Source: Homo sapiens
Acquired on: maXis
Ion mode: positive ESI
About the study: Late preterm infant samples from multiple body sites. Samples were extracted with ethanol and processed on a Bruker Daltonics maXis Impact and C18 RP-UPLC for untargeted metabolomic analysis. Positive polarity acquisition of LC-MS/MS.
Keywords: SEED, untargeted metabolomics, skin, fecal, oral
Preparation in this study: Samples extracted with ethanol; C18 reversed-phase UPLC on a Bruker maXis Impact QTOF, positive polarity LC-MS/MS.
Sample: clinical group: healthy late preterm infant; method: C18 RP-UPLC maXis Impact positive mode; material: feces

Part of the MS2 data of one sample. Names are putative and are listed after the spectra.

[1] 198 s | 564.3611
87.045:4 C4H7O2+,89.060:57 C4H9O2+
90.067:5,131.071:8 C6H11O3+
133.087:100 C6H13O3+,134.090:7
157.135:5,175.095:5
177.112:40 C8H17O4+,178.113:4
185.129:7,213.124:5
221.135:5 C17H17+,249.113:7
309.196:5,319.111:6
337.107:12,365.134:4
547.335:26 C24H51O13+,548.335:8 C23H50NO13+
[2] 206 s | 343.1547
85.030:15 C4H5O2+,93.070:6 C7H9+
105.035:90 C7H5O+,106.038:6
137.060:8 C8H9O2+,139.110:7
140.145:19,163.076:100 C10H11O2+
164.078:11,181.051:7 C9H9O4+
203.127:6,245.072:7
263.079:7
[3] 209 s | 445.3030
72.083:18 C4H10N+,86.098:100 C5H12N+
87.100:6,105.033:6
120.066:6 C4H10NO3+,169.132:22
185.165:12 C10H21N2O+,197.016:4
199.180:97 C11H23N2O+,200.184:14
201.123:7 C9H17N2O3+,213.117:4
213.160:10 C11H21N2O2+,219.137:21 C9H19N2O4+
227.178:49 C12H23N2O2+,228.179:10
233.077:15 C8H13N2O6+,285.066:5
326.242:4
[4] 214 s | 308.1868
93.072:7,103.054:9 C8H7+
121.065:100 C8H9O+,122.069:5
148.076:16 C9H10NO+,194.084:5 C10H12NO3+
[5] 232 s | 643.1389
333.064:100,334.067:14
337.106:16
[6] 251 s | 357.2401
84.082:100 C5H10N+,85.085:8
105.034:11 C7H5O+,105.071:8 C8H9+
129.104:12 C6H13N2O+,130.088:99 C6H12NO2+
131.091:11,133.102:12 C10H13+
137.061:4 C8H9O2+,147.116:36
163.077:13 C10H11O2+,165.128:4 C11H17O+
175.113:5 C12H15O+,193.122:10 C12H17O2+
248.204:5 C16H26NO+,275.213:17 C17H27N2O+
276.196:6 C17H26NO2+,276.216:5
293.223:20 C17H29N2O2+,294.210:5 C17H28NO3+
321.217:13 C18H29N2O3+,357.239:10 C18H33N2O5+ precursor
[7] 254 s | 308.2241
123.067:4,136.077:7 C8H10NO+
179.131:14,192.139:8 C12H18NO+
262.219:15 C17H28NO+,290.213:87 C18H28NO2+
291.215:10,308.223:100 C18H30NO3+ precursor
[8] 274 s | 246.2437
70.068:3,88.076:10
102.092:5,106.088:7
197.015:4,202.220:4 C12H28NO+
215.023:4,228.233:25 C14H30NO+
229.239:4,246.244:100 C14H32NO2+ precursor
[9] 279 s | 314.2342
85.030:49 C4H5O2+,105.035:43 C7H5O+
106.037:4,144.103:8 C7H14NO2+
149.061:100 C9H9O2+,150.065:12
255.161:5 C14H23O4+,314.234:10 C17H32NO4+ precursor
[10] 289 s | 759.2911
297.125:20 C17H17N2O3+,298.127:4
583.258:100 C33H35N4O6+,584.262:36
585.265:7,759.290:15 C39H43N4O12+ precursor
[11] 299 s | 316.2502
85.030:100 C4H5O2+,86.033:6
105.035:21 C7H5O+,144.103:13 C7H14NO2+
149.061:52 C9H9O2+,150.064:6
155.144:8 C10H19O+,257.177:9 C14H25O4+
316.250:25 C17H34NO4+ precursor
[12] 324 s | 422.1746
235.090:5 C15H11N2O+,263.083:100 C16H11N2O2+
264.087:19,281.094:42 C16H13N2O3+
282.097:10,291.079:4
309.090:31,310.090:6
422.175:9 C23H24N3O5+ precursor
[13] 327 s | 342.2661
77.040:4 C6H5+,85.030:72 C4H5O2+
105.035:100 C7H5O+,106.038:10
107.088:5,144.102:17 C7H14NO2+
163.077:89 C10H11O2+,164.081:9
193.123:4,283.191:12 C16H27O4+
342.267:28 C19H36NO4+ precursor
[14] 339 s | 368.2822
81.070:7 C6H9+,85.030:100 C4H5O2+
86.034:5,95.085:6 C7H11+
109.102:8 C8H13+,119.086:4 C9H11+
123.119:7 C9H15+,133.101:6 C10H13+
144.104:13 C7H14NO2+,189.166:11 C14H21+
309.208:5 C18H29O4+,366.142:4
368.281:43 C21H38NO4+ precursor
[15] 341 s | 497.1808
105.036:6,233.078:27 C11H14NaO4+
234.082:6,277.065:4
381.099:29 C19H18NaO7+,382.096:4
497.182:100 C25H30NaO9+ precursor
[16] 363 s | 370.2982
85.030:100 C4H5O2+,86.032:5
105.033:4 C7H5O+,121.102:9 C9H13+
135.120:8,144.104:21 C7H14NO2+
149.061:17 C9H9O2+,311.224:17 C18H31O4+
312.228:6,370.297:58 C21H40NO4+ precursor
[17] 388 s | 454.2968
155.012:5 C3H8O5P+,282.281:18 C18H36NO+
313.276:100 C19H37O3+,314.281:21
[18] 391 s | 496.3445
86.097:5 C5H12N+,104.108:27 C5H14NO+
125.001:7 C2H6O4P+,184.075:100
185.078:8,313.274:5 C19H37O3+
478.335:4 C24H49NO6P+,496.346:19 C24H51NO7P+ precursor
[19] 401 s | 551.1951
105.035:5 C7H5O+,149.061:100 C9H9O2+
150.066:14,193.088:11 C11H13O3+
[20] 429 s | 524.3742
104.108:27 C5H14NO+,125.001:7 C2H6O4P+
133.088:4,184.075:100
185.079:9,341.308:12 C21H41O3+
357.228:4,521.309:7
524.373:27 C26H55NO7P+ precursor
[21] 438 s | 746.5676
85.103:11 C6H13+,89.062:63 C4H9O2+
113.135:12 C8H17+,117.090:13 C6H13O2+
127.150:18 C9H19+,133.087:100 C6H13O3+
134.091:12,177.114:58 C8H17O4+
178.116:11,183.212:20 C13H27+
221.141:18 C10H21O5+,271.264:14 C17H35O2+
315.292:12 C19H39O3+,547.322:9
729.539:29 C37H77O13+,730.538:18 C36H76NO13+
743.452:12,746.568:75 C37H80NO13+ precursor
[22] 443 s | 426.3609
85.030:100 C4H5O2+,86.033:8
105.034:12 C7H5O+,144.103:17 C7H14NO2+
145.107:7,215.023:12
265.253:9 C18H33O+,277.098:14
337.215:8,340.222:9
355.218:54,367.286:11 C22H39O4+
371.187:10,373.228:32
426.364:98 C25H48NO4+ precursor
[23] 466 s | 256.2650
88.077:11 C4H10NO+,102.092:10 C5H12NO+
116.108:4 C6H14NO+,121.104:3
256.265:100 C16H34NO+ precursor
[24] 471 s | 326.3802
184.212:2,186.222:21 C12H28N+
187.226:2,215.023:1
326.381:100 C22H48N+ precursor
[25] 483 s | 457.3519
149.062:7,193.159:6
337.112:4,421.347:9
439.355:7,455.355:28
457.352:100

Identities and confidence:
1 (564.3611): [M+NH4]+ of C24H50O13. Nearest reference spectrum dodecaethylene glycol, OCCOCCOCCOCCOCCOCCOCCOCCOCCOCCOCCOCCO; the fit is partial, so an isomer is as likely. (Organic oxygen compounds > Organooxygen compounds)
2 (343.1547): Ion C20H23O5+, likely [M+H]+ of C20H22O5; structure open.
Possible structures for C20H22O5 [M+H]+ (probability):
  Di(propylene glycol) dibenzoate, CC(COCC(C)OC(=O)c1ccccc1)OC(=O)c1ccccc1 31%
  2-(2-benzoyloxypropoxy)propyl benzoate, CC(COC(=O)c1ccccc1)OCC(C)OC(=O)c1ccccc1 20%
  3-(3-benzoyloxypropoxy)propyl benzoate, O=C(OCCCOCCCOC(=O)c1ccccc1)c1ccccc1 11%
  not listed 38%
3 (445.3030): Ion C21H41N4O6+, likely [M+H]+ of C21H40N4O6; structure open. Class: Polypeptides.
4 (308.1868): Ion C17H26NO4+, likely [M+H]+ of C17H25NO4; structure open. Class: Carboxylic acids and derivatives.
Possible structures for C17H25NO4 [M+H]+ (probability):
  CCCCCC(=O)CC(NCCc1ccc(O)cc1)C(=O)O (in silico) 17%
  not listed 83%
5 (643.1389): The ion is C24H28N8NaO8S2+.
6 (357.2401): Ion C18H33N2O5+, likely [M+H]+ of C18H32N2O5; structure open. Class: Carboxylic acids and derivatives.
7 (308.2241): Ion C18H30NO3+, likely [M+H]+ of C18H29NO3; structure open. Class: Pyridines and derivatives.
8 (246.2437): The ion is C14H32NO2+.
9 (314.2342): Level 3: CAR 10:1 | C17H31NO4 | [M+H]+.
10 (759.2911): Ion C39H43N4O12+, likely [M+H]+ of C39H42N4O12; structure open. Class: Tetrapyrroles and derivatives.
11 (316.2502): acylcarnitine; CAR 10:0; C17H33NO4; [M+H]+.
12 (422.1746): Ion C23H24N3O5+, likely [M+H]+ of C23H23N3O5; structure open. Class: Harmala alkaloids.
Possible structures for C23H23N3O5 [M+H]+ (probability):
  CC(C)CC(NC(=O)c1cc2c([nH]c3ccccc32)c(-c2ccc(CO)o2)n1)C(=O)O (in silico) 11%
  CCC(C)C(NC(=O)c1cc2c([nH]c3ccccc32)c(-c2ccc(CO)o2)n1)C(=O)O (in silico) 8%
  not listed 81%
13 (342.2661): acylcarnitine; CAR 12:1; C19H35NO4; [M+H]+.
14 (368.2822): Lipid: CAR 14:2 (C21H37NO4, [M+H]+).
15 (497.1808): Ion C25H30NaO9+, likely [M+Na]+ of C25H30O9; structure open. Class: Benzene and substituted derivatives.
16 (370.2982): CAR 14:1, C21H39NO4, [M+H]+; acylcarnitine by its class-specific fragments.
17 (454.2968): [M+H]+ of LPE 16:0, C21H44NO7P (rule-based lipid annotation).
18 (496.3445): Lipid: LPC 16:0 (C24H50NO7P, [M+H]+).
19 (551.1951): The ion is C30H31O10+. Class: Benzene and substituted derivatives.
20 (524.3742): Lipid: LPC 18:0 (C26H54NO7P, [M+H]+). The spectrum gives chain length, not branching or attachment site.
21 (746.5676): Ion C37H80NO13+, likely [M+NH4]+ of C37H76O13; structure open. Class: Organooxygen compounds.
Possible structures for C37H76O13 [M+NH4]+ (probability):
  CCCCCCCCCCCCCOCCOCCOCCOCCOCCOCCOCCOCCOCCOCCOCCOCCO 34%
  CC(C)CCCCCCCCCCOCCOCCOCCOCCOCCOCCOCCOCCOCCOCCOCCOCCO 6%
  not listed 60%
22 (426.3609): acylcarnitine; CAR 18:1; C25H47NO4; [M+H]+.
23 (256.2650): Ion C16H34NO+, likely [M+H]+ of C16H33NO; structure open.
Possible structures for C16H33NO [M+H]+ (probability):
  Palmitamide, CCCCCCCCCCCCCCCC(N)=O 34%
  not listed 66%
24 (326.3802): Didecyl-dimethylammonium, CCCCCCCCCC[N+](C)(C)CCCCCCCCCC or a close isomer (C22H48N, [M]+). Class: Organonitrogen compounds.
Possible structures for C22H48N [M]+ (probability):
  Didecyl-dimethylammonium, CCCCCCCCCC[N+](C)(C)CCCCCCCCCC 96%
  not listed 4%
25 (457.3519): Unassigned.
